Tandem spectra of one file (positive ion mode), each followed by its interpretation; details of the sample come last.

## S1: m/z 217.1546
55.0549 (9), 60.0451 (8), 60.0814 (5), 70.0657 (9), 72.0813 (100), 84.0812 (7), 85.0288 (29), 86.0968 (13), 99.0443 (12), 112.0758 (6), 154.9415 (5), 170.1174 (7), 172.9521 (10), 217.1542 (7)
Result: Likely formula C10H20N2O3 ([M+H]+, ion C10H21N2O3+). tR 0.6 min.
Peak formulas, by exact mass: m/z 217.1542 C10H21N2O3+ precursor | m/z 170.1174 C9H16NO2+ | m/z 112.0758 C6H10NO+ | m/z 99.0443 C5H7O2+ | m/z 86.0968 C5H12N+ | m/z 85.0288 C4H5O2+ | m/z 84.0812 C5H10N+ | m/z 72.0813 C4H10N+ | m/z 70.0657 C4H8N+ | m/z 60.0814 C3H10N+ | m/z 60.0451 C2H6NO+ | m/z 55.0549 C4H7+
Possible structures for C10H20N2O3 [M+H]+ (probability): Valylvaline, CC(C)C(N)C(=O)NC(C(=O)O)C(C)C: 18% | 2-(2-aminopentanoylamino)-3-methylbutanoic acid, CCCC(N)C(=O)NC(C(=O)O)C(C)C: 4% | none of these: 78%

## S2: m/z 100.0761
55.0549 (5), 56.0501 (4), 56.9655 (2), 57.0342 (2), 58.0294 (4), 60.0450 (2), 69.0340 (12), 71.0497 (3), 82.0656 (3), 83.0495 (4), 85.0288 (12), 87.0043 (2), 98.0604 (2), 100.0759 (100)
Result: The ion is C5H10NO+. tR 0.5 min.
Peak formulas, by exact mass: m/z 100.0759 C5H10NO+ precursor | m/z 83.0495 C5H7O+ | m/z 82.0656 C5H8N+ | m/z 71.0497 C4H7O+ | m/z 69.0340 C4H5O+ | m/z 60.0450 C2H6NO+ | m/z 58.0294 C2H4NO+ | m/z 57.0342 C3H5O+ | m/z 56.0501 C3H6N+ | m/z 55.0549 C4H7+

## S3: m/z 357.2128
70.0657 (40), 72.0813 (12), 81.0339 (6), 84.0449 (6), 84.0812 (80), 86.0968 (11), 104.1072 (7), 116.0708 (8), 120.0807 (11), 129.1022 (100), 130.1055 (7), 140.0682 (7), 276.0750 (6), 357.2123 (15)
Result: Likely formula C16H28N4O5 ([M+H]+, ion C16H29N4O5+). tR 0.6 min.
Peak formulas, by exact mass: m/z 357.2123 C16H29N4O5+ precursor | m/z 129.1022 C6H13N2O+ | m/z 120.0807 C8H10N+ | m/z 116.0708 C5H10NO2+ | m/z 104.1072 C5H14NO+ | m/z 86.0968 C5H12N+ | m/z 84.0812 C5H10N+ | m/z 84.0449 C4H6NO+ | m/z 81.0339 C5H5O+ | m/z 72.0813 C4H10N+ | m/z 70.0657 C4H8N+
Possible structures for C16H28N4O5 [M+H]+ (probability): CC(=O)NC(C)C(=O)NC(CCCCN)C(=O)N1CCCC1C(=O)O (in silico): 18% | none of these: 82%

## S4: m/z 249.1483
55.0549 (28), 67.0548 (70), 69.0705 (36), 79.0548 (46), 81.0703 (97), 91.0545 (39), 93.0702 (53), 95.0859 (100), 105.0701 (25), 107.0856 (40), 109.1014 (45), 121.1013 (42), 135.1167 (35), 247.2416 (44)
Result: The ion is C15H21O3+. tR 0.2 min.
Peak formulas, by exact mass: m/z 135.1167 C10H15+ | m/z 121.1013 C9H13+ | m/z 109.1014 C8H13+ | m/z 107.0856 C8H11+ | m/z 105.0701 C8H9+ | m/z 95.0859 C7H11+ | m/z 93.0702 C7H9+ | m/z 91.0545 C7H7+ | m/z 81.0703 C6H9+ | m/z 79.0548 C6H7+ | m/z 69.0705 C5H9+ | m/z 67.0548 C5H7+ | m/z 55.0549 C4H7+

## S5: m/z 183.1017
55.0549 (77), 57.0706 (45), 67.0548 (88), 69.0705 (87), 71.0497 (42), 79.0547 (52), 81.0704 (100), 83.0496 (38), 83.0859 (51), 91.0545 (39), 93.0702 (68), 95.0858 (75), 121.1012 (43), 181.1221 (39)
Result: Formula only (level 4): ion C10H15O3+; adduct uncertain. tR 0.1 min.
Peak formulas, by exact mass: m/z 121.1012 C9H13+ | m/z 95.0858 C7H11+ | m/z 93.0702 C7H9+ | m/z 91.0545 C7H7+ | m/z 83.0859 C6H11+ | m/z 83.0496 C5H7O+ | m/z 81.0704 C6H9+ | m/z 79.0547 C6H7+ | m/z 71.0497 C4H7O+ | m/z 69.0705 C5H9+ | m/z 67.0548 C5H7+ | m/z 57.0706 C4H9+ | m/z 55.0549 C4H7+

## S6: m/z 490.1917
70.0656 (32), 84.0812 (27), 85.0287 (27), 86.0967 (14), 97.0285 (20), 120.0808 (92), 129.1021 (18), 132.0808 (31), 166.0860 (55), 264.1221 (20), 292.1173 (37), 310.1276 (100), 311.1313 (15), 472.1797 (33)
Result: The ion is C21H32NO12+. tR 0.7 min.
Peak formulas, by exact mass: m/z 472.1797 C21H30NO11+ | m/z 310.1276 C15H20NO6+ | m/z 292.1173 C15H18NO5+ | m/z 264.1221 C14H18NO4+ | m/z 166.0860 C9H12NO2+ | m/z 132.0808 C9H10N+ | m/z 120.0808 C8H10N+ | m/z 97.0285 C5H5O2+ | m/z 86.0967 C5H12N+ | m/z 85.0287 C4H5O2+ | m/z 84.0812 C5H10N+ | m/z 70.0656 C4H8N+

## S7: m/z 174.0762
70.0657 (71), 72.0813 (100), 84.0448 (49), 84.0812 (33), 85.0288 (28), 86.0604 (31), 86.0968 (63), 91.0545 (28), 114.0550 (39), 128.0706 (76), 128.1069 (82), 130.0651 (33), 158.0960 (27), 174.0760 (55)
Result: The ion is C7H12NO4+. tR 0.6 min.
Peak formulas, by exact mass: m/z 174.0760 C7H12NO4+ precursor | m/z 128.0706 C6H10NO2+ | m/z 114.0550 C5H8NO2+ | m/z 86.0968 C5H12N+ | m/z 86.0604 C4H8NO+ | m/z 85.0288 C4H5O2+ | m/z 84.0812 C5H10N+ | m/z 84.0448 C4H6NO+ | m/z 72.0813 C4H10N+ | m/z 70.0657 C4H8N+
Possible structures for C7H11NO4 [M+H]+ (probability): CC(=O)C(=O)NCCCC(=O)O (in silico): 4% | 2-(ethylideneamino)pentanedioic acid, CC=NC(CCC(=O)O)C(=O)O: 3% | 4-amino-5,6-dioxoheptanoic acid, CC(=O)C(=O)C(N)CCC(=O)O: 3% | none of these: 90%

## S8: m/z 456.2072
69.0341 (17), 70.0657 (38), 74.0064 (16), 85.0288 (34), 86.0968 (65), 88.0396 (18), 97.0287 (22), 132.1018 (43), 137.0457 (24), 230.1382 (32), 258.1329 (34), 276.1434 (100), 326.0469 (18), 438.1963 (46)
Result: Likely formula C18H33NO12 ([M+H]+, ion C18H34NO12+). tR 0.5 min.
Peak formulas, by exact mass: m/z 438.1963 C18H32NO11+ | m/z 326.0469 C10H14O12+• | m/z 276.1434 C12H22NO6+ | m/z 258.1329 C12H20NO5+ | m/z 230.1382 C11H20NO4+ | m/z 132.1018 C6H14NO2+ | m/z 97.0287 C5H5O2+ | m/z 88.0396 C3H6NO2+ | m/z 86.0968 C5H12N+ | m/z 85.0288 C4H5O2+ | m/z 70.0657 C4H8N+ | m/z 69.0341 C4H5O+
Possible structures for C18H33NO12 [M+H]+ (probability): CC(C)CC(NCC1(O)OC(CO)C(OC2OC(CO)C(O)C(O)C2O)C1O)C(=O)O: 10% | CC(C)CC(NCC1(O)OCC(O)C(OC2OC(CO)C(O)C(O)C2O)C1O)C(=O)O: 8% | none of these: 82%

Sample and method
Organism or sample type: Mus musculus
Mass spectrometer: Q Exactive Plus
Material: liver
Health: acute Chagas disease
Time: 17 days after infection
Method: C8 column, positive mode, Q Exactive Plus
Treatment: infected, vehicle (water)
Strain: C3H/HeJ
Study: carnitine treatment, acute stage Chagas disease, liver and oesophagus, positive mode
